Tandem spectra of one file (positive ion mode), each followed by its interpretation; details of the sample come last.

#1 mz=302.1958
strong (>30%): 302.1961 [C15H28NO5+ precursor] 140.0702 [C7H10NO2+] 112.0756 [C6H10NO+]
medium (5-30%): 266.1740 [C15H24NO3+] 184.1332 [C10H18NO2+] 101.0601 [C5H9O2+] 100.0760 [C5H10NO+] 83.0490 [C5H7O+] 55.0548 [C4H7+]
weak (<5%): 261.8071 197.0736 135.0536 130.9359 70.0658 [C4H8N+]
-> Likely formula C15H27NO5 ([M+H]+, ion C15H28NO5+). Estimated probability 0.91. Elutes at 158 s.

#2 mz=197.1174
strong (>30%): 197.1171 [C11H17O3+ precursor] 133.1012 [C10H13+] 107.0855 [C8H11+]
medium (5-30%): 179.1064 [C11H15O2+] 161.0962 [C11H13O+] 137.0956 [C9H13O+] 135.1166 [C10H15+] 131.9738 121.0646 [C8H9O+] 114.9645 113.9636 84.0445
weak (<5%): 72.9374
-> Tentative: Loliolide (C11H16O3, [M+H]+), CC1(C)CC(O)CC2(C)OC(=O)C=C12, or a close isomer. Elutes at 156 s.

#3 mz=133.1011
strong (>30%): 133.1011 [C10H13+ precursor] 105.0698 [C8H9+] 91.0542 [C7H7+]
medium (5-30%): 131.0854 86.0963 79.0544 [C6H7+] 74.0237 67.0545 [C5H7+] 55.0547 [C4H7+]
-> Formula only (level 4): ion C10H13+; adduct uncertain. Elutes at 164 s.

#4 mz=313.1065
strong (>30%): 313.1060 [C18H17O5+ precursor] 295.0959 [C18H15O4+] 267.1013 [C17H15O3+] 253.0854 [C16H13O3+]
medium (5-30%): 296.0997 277.0868 [C18H13O3+] 249.0912 [C17H13O2+] 225.0910 [C15H13O2+] 221.0974
-> Likely formula C18H16O5 ([M+H]+, ion C18H17O5+). Estimated probability 0.90. Elutes at 203 s.

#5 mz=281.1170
strong (>30%): 281.1165 [C18H17O3+ precursor] 187.0749 [C12H11O2+] 107.0490 [C7H7O+]
medium (5-30%): 263.1062 [C18H15O2+] 239.1065 [C16H15O2+] 161.0595 [C10H9O2+] 145.0646 [C10H9O+] 133.0646 [C9H9O+]
-> Ion formula C18H17O3+; adduct and structure open. Estimated probability 1.00. Elutes at 194 s.

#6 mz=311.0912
strong (>30%): 311.0909 [C18H15O5+ precursor] 247.0750 [C17H11O2+]
medium (5-30%): 265.0857 [C17H13O3+] 248.0801 211.0750 [C14H11O2+] 145.0649 [C10H9O+]
weak (<5%): 237.0928
-> Ion formula C18H15O5+; adduct and structure open. Estimated probability 1.00. Elutes at 191 s.

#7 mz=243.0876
strong (>30%): 243.0874 [C12H11N4O2+ precursor]
medium (5-30%): 216.0763 [C11H10N3O2+] 172.0868 [C10H10N3+]
weak (<5%): 200.0817 [C11H10N3O+] 81.0647
-> C12H10N4O2, seen as [M+H]+; assigned to lumichrome, Cc1cc2nc3[nH]c(=O)[nH]c(=O)c3nc2cc1C. Estimated probability 0.94. Elutes at 193 s.
Possible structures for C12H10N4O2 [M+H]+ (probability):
- lumichrome, Cc1cc2nc3[nH]c(=O)[nH]c(=O)c3nc2cc1C 0.94
- other 0.06

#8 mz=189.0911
strong (>30%): 189.0909 [C12H13O2+ precursor] 161.0961 [C11H13O+] 143.0853 [C11H11+]
medium (5-30%): 171.0809 [C12H11O+] 162.0553 147.0808 [C10H11O+] 133.1014 [C10H13+] 133.0650 [C9H9O+] 105.0700 [C8H9+] 91.0544 [C7H7+]
weak (<5%): 145.1017 [C11H13+] 145.0662 119.0860 [C9H11+] 86.0970
-> Ion formula C12H13O2+; adduct and structure open. Estimated probability 1.00. Elutes at 164 s.

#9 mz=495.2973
strong (>30%): 495.2971 [C28H39N4O4+ precursor] 466.2702 [C27H36N3O4+] 112.1123 [C7H14N+] 100.0756 [C5H10NO+]
medium (5-30%): 452.2542 [C26H34N3O4+] 421.2118 [C25H29N2O4+] 256.8031 253.0873 225.0901 [C15H13O2+] 155.1179 [C8H15N2O+] 98.0965 [C6H12N+] 86.0964 [C5H12N+] 84.0809 [C5H10N+] 72.0812 [C4H10N+]
-> Likely formula C28H38N4O4 ([M+H]+, ion C28H39N4O4+). Estimated probability 0.91. Elutes at 147 s.
Possible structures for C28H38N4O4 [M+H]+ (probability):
- O=C1CC2NCCCNCCCCN(CCCN1)C(=O)CCc1ccc(O)c(c1)Oc1ccc2cc1 (in silico) 0.13
- O=C1CC(c2ccc(O)cc2)NCCCNCCCCN(C(=O)C=Cc2ccc(O)cc2)CCCN1 0.03
- other 0.84

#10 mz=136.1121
strong (>30%): 136.1120 [C9H14N+ precursor]
medium (5-30%): 121.0884 [C8H11N+•]
weak (<5%): 119.0489 108.0809 [C7H10N+] 95.0850 [C7H11+] 93.0699 [C7H9+] 91.0543 [C7H7+] 81.0694 [C6H9+] 79.0543 [C6H7+] 72.0151 68.0133
-> Ion formula C9H14N+; adduct and structure open. Estimated probability 1.00. Elutes at 171 s.

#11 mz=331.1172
strong (>30%): 149.0598 [C9H9O2+]
medium (5-30%): 313.1071 [C18H17O5+] 295.0950 287.1111 246.9973 165.0542 [C9H9O3+] 123.0437 [C7H7O2+]
-> Likely formula C18H18O6 ([M+H]+, ion C18H19O6+). Estimated probability 0.98. Elutes at 178 s.
Possible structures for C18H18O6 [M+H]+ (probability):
- 3,4-bis[(3,4-dihydroxyphenyl)methyl]oxolan-2-one, O=C1OCC(Cc2ccc(O)c(O)c2)C1Cc1ccc(O)c(O)c1 0.13
- O=C1OCC(Cc2cc(O)cc(O)c2)C1Cc1cc(O)cc(O)c1 (in silico) 0.06
- other 0.81

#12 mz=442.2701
strong (>30%): 442.2691 [C25H36N3O4+ precursor] 206.1174 [C12H16NO2+] 72.0810 [C4H10N+]
medium (5-30%): 425.2434 [C25H33N2O4+] 294.2179 [C16H28N3O2+] 277.1905 [C16H25N2O2+] 276.2065 [C16H26N3O+] 220.1332 [C13H18NO2+] 207.1212 205.1333 [C12H17N2O+] 149.0594 [C9H9O2+] 107.0490 [C7H7O+]
-> Likely formula C25H35N3O4 ([M+H]+, ion C25H36N3O4+). Likely class: Phenols. Estimated probability 0.97. Elutes at 167 s.
Possible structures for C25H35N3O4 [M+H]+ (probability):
- NCCCCN(CCCNC(=O)CCc1ccc(O)cc1)C(=O)CCc1ccc(O)cc1 (in silico) 0.17
- O=C(CCc1ccc(O)cc1)NCCCCNCCCNC(=O)CCc1ccc(O)cc1 (in silico) 0.03
- other 0.80

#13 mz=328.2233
strong (>30%): 169.1332 [C9H17N2O+] 136.0755 [C8H10NO+] 70.0654 [C4H8N+]
medium (5-30%): 254.8644 215.1392 [C10H19N2O3+] 197.1279 [C10H17N2O2+] 192.2211 188.1441 [C13H18N+] 86.0965 [C5H12N+] 84.0809 [C5H10N+] 72.0810 [C4H10N+]
weak (<5%): 52.0285
-> Likely formula C16H29N3O4 ([M+H]+, ion C16H30N3O4+). Estimated probability 0.98. Elutes at 143 s.
Possible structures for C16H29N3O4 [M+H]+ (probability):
- Pro-Val-Ile, CCC(C)C(NC(=O)C(NC(=O)C1CCCN1)C(C)C)C(=O)O 0.08
- Diprotin B, CC(C)CC(NC(=O)C1CCCN1C(=O)C(N)C(C)C)C(=O)O 0.05
- other 0.87

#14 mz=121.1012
strong (>30%): 121.1011 [C9H13+ precursor] 93.0699 [C7H9+] 79.0544 [C6H7+] 67.0545 [C5H7+]
medium (5-30%): 103.0542 91.0542 [C7H7+] 55.0547 [C4H7+]
weak (<5%): 107.0728 94.0732
-> Ion formula C9H13+; adduct and structure open. Estimated probability 1.00. Elutes at 159 s.

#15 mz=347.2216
strong (>30%): 347.2213 [C21H31O4+ precursor]
medium (5-30%): 311.2002 [C21H27O2+] 299.2004 [C20H27O2+]
weak (<5%): 329.2133 283.2065 [C20H27O+] 257.1904 [C18H25O+] 230.1535 225.1255 173.1327 [C13H17+] 169.1011 [C13H13+] 145.1016 [C11H13+] 131.0851 [C10H11+] 107.8522 83.0494 [C5H7O+]
-> Ion formula C21H31O4+; adduct and structure open. Estimated probability 0.99. Elutes at 209 s.

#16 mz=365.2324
strong (>30%): 311.2000 [C21H27O2+]
medium (5-30%): 365.2310 [C21H33O5+ precursor] 347.2222 [C21H31O4+] 329.2104 [C21H29O3+] 312.2035 293.1903 [C21H25O+] 283.2067 [C20H27O+] 265.1948 [C20H25+] 257.1902 251.1793 [C19H23+] 239.1786 [C18H23+] 145.1013 [C11H13+] 131.0852 [C10H11+] 81.0700 [C6H9+]
-> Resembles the [M+H]+ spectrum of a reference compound (CC(CCC(=O)O)C1CCC2C3C(=O)C(O)C4CC(O)CCC4(C)C3CCC12C, m/z 407.2792); the precursor differs by -C3H6. 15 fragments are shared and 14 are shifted. Likely C21H32O5, observed as [M+H]+. Treat the relationship as a lead only. Elutes at 182 s.

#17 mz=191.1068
strong (>30%): 191.1063 [C12H15O2+ precursor] 163.1117 [C11H15O+] 149.0963 [C10H13O+] 145.1012 [C11H13+] 131.0855 [C10H11+]
medium (5-30%): 173.0958 [C12H13O+] 147.0807 [C10H11O+] 135.1165 [C10H15+] 121.1011 [C9H13+] 119.0853 [C9H11+] 117.0697 [C9H9+] 93.0698 [C7H9+] 79.0544 [C6H7+] 67.0546 [C5H7+]
-> Ion formula C12H15O2+; adduct and structure open. Estimated probability 1.00. Elutes at 159 s.

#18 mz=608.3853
strong (>30%): 133.0859 [C6H13O3+] 89.0596 [C4H9O2+]
medium (5-30%): 177.1123 [C8H17O4+] 87.0437 [C4H7O2+]
-> C26H54O14, seen as [M+NH4]+; assigned to HO-PEG13-OH, OCCOCCOCCOCCOCCOCCOCCOCCOCCOCCOCCOCCOCCO. Estimated probability 0.96. Elutes at 182 s.
Possible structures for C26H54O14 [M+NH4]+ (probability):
- HO-PEG13-OH, OCCOCCOCCOCCOCCOCCOCCOCCOCCOCCOCCOCCOCCO 0.96
- other 0.04

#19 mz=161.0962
strong (>30%): 161.0960 [C11H13O+ precursor] 119.0854 [C9H11+] 91.0542 [C7H7+]
medium (5-30%): 143.0857 [C11H11+] 133.1010 [C10H13+] 117.0697 [C9H9+] 105.0699 [C8H9+] 79.0544 [C6H7+]
weak (<5%): 138.0341 133.0643 [C9H9O+] 131.0858 [C10H11+] 128.0614 84.9599 67.0545 [C5H7+]
-> Ion formula C11H13O+; adduct and structure open. Estimated probability 1.00. Elutes at 163 s.

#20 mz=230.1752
strong (>30%): 230.1741 [C12H24NO3+ precursor] 212.1642 [C12H22NO2+] 130.1223 [C7H16NO+] 100.0756 [C5H10NO+] 70.0656 [C4H8N+]
medium (5-30%): 130.1140 101.0599 [C5H9O2+] 95.0853 [C7H11+] 86.0966 [C5H12N+] 72.0813 [C4H10N+] 55.0550 [C4H7+]
-> Ion formula C12H24NO3+; adduct and structure open. Estimated probability 1.00. Elutes at 154 s.

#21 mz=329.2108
strong (>30%): 329.2116 [C21H29O3+ precursor] 311.1998 [C21H27O2+] 269.1897 [C19H25O+] 85.0649 [C5H9O+]
medium (5-30%): 287.2003 [C19H27O2+] 285.1840 [C19H25O2+] 251.1783 [C19H23+] 243.1744 [C17H23O+] 227.1791 [C17H23+] 197.1319 [C15H17+] 171.1165 [C13H15+] 145.1010 [C11H13+] 116.8367 86.0964
-> Formula only (level 4): ion C21H29O3+; adduct uncertain. Elutes at 159 s.

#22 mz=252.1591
strong (>30%): 252.1589 [C14H22NO3+ precursor] 234.1486 [C14H20NO2+] 206.1539 [C13H20NO+]
weak (<5%): 84.0804 [C5H10N+]
-> Likely formula C14H21NO3 ([M+H]+, ion C14H22NO3+). Estimated probability 0.93. Elutes at 182 s.
Possible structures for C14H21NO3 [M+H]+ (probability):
- 3-(4-hydroxyphenyl)-2-(pentylamino)propanoic acid, CCCCCNC(Cc1ccc(O)cc1)C(=O)O 0.04
- O=C(O)CCCC(=O)N1CCCC2CCCC=C21 0.04
- 2-[(2-hydroxy-2-phenylethyl)amino]-4-methylpentanoic acid, CC(C)CC(NCC(O)c1ccccc1)C(=O)O 0.04
- CC(C)C(NCC(O)Cc1ccccc1)C(=O)O (in silico) 0.03
- other 0.85

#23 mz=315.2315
strong (>30%): 315.2313 [C21H31O2+ precursor] 297.2210 [C21H29O+]
medium (5-30%): 279.2100 [C21H27+] 251.1795 [C19H23+] 215.1438 [C15H19O+] 195.1167 163.1117 [C11H15O+] 159.1166 [C12H15+] 147.1172 [C11H15+] 133.1014 [C10H13+] 126.0913 107.0854 [C8H11+] 85.0649 [C5H9O+] 83.0853 [C6H11+]
-> Ion formula C21H31O2+; adduct and structure open. Estimated probability 1.00. Elutes at 198 s.

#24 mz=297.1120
strong (>30%): 297.1115 [C18H17O4+ precursor] 279.1008 [C18H15O3+] 187.0752 [C12H11O2+] 149.0597 [C9H9O2+] 123.0439 [C7H7O2+]
medium (5-30%): 251.1072 [C17H15O2+] 237.0922 209.0965 [C15H13O+] 161.0598 [C10H9O2+] 145.0652 [C10H9O+]
weak (<5%): 280.1066 255.1038 233.0984 170.0724
-> Ion formula C18H17O4+; adduct and structure open. Estimated probability 1.00. Elutes at 160 s.

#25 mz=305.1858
strong (>30%): 180.1017 [C10H14NO2+]
medium (5-30%): 245.1651 [C15H21N2O+] 166.0864 [C9H12NO2+] 138.0917 [C8H12NO+]
weak (<5%): 305.1860 [C17H25N2O3+ precursor] 181.1049 168.1021 [C9H14NO2+] 158.8308 124.0760 [C7H10NO+]
-> Ion formula C17H25N2O3+; adduct and structure open. Estimated probability 0.98. Elutes at 200 s.

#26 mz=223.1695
strong (>30%): 223.1691 [C14H23O2+ precursor] 163.1483 [C12H19+] 109.1013 [C8H13+] 107.0855 [C8H11+] 95.0854 [C7H11+]
medium (5-30%): 205.1594 [C14H21O+] 177.1637 [C13H21+] 123.1169 [C9H15+] 121.1013 [C9H13+] 93.0700 [C7H9+] 81.0699 [C6H9+] 67.0548 [C5H7+]
weak (<5%): 79.0547 [C6H7+] 56.9656
-> Ion formula C14H23O2+; adduct and structure open. Estimated probability 1.00. Elutes at 155 s.

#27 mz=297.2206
strong (>30%): 297.2208 [C21H29O+ precursor] 279.2109 [C21H27+] 85.0648 [C5H9O+]
medium (5-30%): 241.1592 [C17H21O+] 239.1794 [C18H23+] 232.9276 223.1479 [C17H19+] 215.1431 [C15H19O+] 209.1319 [C16H17+] 197.1325 [C15H17+] 159.1164 [C12H15+] 157.1011 [C12H13+] 145.1008 [C11H13+] 95.0855 [C7H11+]
-> Ion formula C21H29O+; adduct and structure open. Estimated probability 0.96. Elutes at 198 s.

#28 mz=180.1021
strong (>30%): 180.1017 [C10H14NO2+ precursor] 101.0598 [C5H9O2+] 80.0497 [C5H6N+] 55.0547 [C4H7+]
medium (5-30%): 150.0916 [C9H12NO+] 120.0806 [C8H10N+] 116.9720 94.0651 [C6H8N+] 83.0492 [C5H7O+] 56.9653
-> Ion formula C10H14NO2+; adduct and structure open. Estimated probability 1.00. Elutes at 141 s.
Possible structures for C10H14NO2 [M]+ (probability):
- carboxybutylpyridinium, O=C(O)CCCC[n+]1ccccc1 0.29
- other 0.71

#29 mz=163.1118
strong (>30%): 163.1116 [C11H15O+ precursor] 135.1167 [C10H15+]
medium (5-30%): 145.1012 [C11H13+] 139.9818 119.0855 [C9H11+] 107.0854 [C8H11+] 93.0698 [C7H9+] 91.0541 [C7H7+] 81.0699 [C6H9+] 79.0544 [C6H7+]
weak (<5%): 136.1200 121.1011 [C9H13+] 121.0647 [C8H9O+] 67.0545 [C5H7+]
-> Ion formula C11H15O+; adduct and structure open. Estimated probability 1.00. Elutes at 160 s.

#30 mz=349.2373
strong (>30%): 349.2370 [C21H33O4+ precursor]
medium (5-30%): 331.2268 [C21H31O3+] 313.2152 [C21H29O2+] 301.2157 [C20H29O2+] 147.1166 [C11H15+] 107.0855 [C8H11+]
weak (<5%): 296.0999 295.2056 [C21H27O+] 283.2050 [C20H27O+] 267.2087 183.1167 [C14H15+] 145.1012 [C11H13+] 133.1011 [C10H13+] 121.1010 [C9H13+]
-> Ion formula C21H33O4+; adduct and structure open. Estimated probability 1.00. Elutes at 206 s.

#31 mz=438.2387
strong (>30%): 292.2012 [C16H26N3O2+] 204.1017 [C12H14NO2+] 147.0438 [C9H7O2+] 72.0810 [C4H10N+]
medium (5-30%): 438.2392 [C25H32N3O4+ precursor] 275.1766 274.1898 221.1280 [C12H17N2O2+] 203.1184 [C12H15N2O+] 201.0568
weak (<5%): 293.2056 231.2821 231.0861 205.1049
-> Tentative: Dicoumaroyl Spermidine (C25H31N3O4, [M+H]+), O=C(C=Cc1ccc(O)cc1)NCCCCNCCCNC(=O)C=Cc1ccc(O)cc1, or a close isomer. Elutes at 180 s.

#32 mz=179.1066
strong (>30%): 133.1011 [C10H13+] 119.0855 [C9H11+]
medium (5-30%): 179.1064 [C11H15O2+ precursor] 161.0962 [C11H13O+] 137.0959 [C9H13O+] 120.0888 117.0699 [C9H9+] 105.0698 [C8H9+] 91.0542 [C7H7+]
weak (<5%): 137.0599 [C8H9O2+]
-> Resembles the [M+H-H2O]+ spectrum of 3-hydroxy-4,6-nonadienoic acid (CCC=CC=CC(O)CC(=O)O, m/z 153.0910); the precursor differs by +C2H2. (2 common, 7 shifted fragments) That gives C11H15O2+. Probably C2H2 more (two carbons and a double bond); the site is not known. Treat the relationship as a lead only. Elutes at 162 s.

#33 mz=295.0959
strong (>30%): 295.0958 [C18H15O4+ precursor] 267.1011 [C17H15O3+]
medium (5-30%): 277.0851 [C18H13O3+] 253.0854 [C16H13O3+] 249.0907 [C17H13O2+] 225.0911 [C15H13O2+] 221.0961 [C16H13O+]
weak (<5%): 268.1042 250.0943 207.0802 [C15H11O+] 107.0490 [C7H7O+]
-> Ion formula C18H15O4+; adduct and structure open. Estimated probability 1.00. Elutes at 203 s.

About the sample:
Organism or sample type: Rattus
Instrument: Q Exactive
Preparation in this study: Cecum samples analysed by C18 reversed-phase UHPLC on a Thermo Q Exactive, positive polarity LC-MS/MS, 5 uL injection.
Material: cecum
Method: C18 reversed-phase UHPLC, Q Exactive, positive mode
Title: SEED - Rat Cecum
Keywords: SEED, CMI, rat, cecum
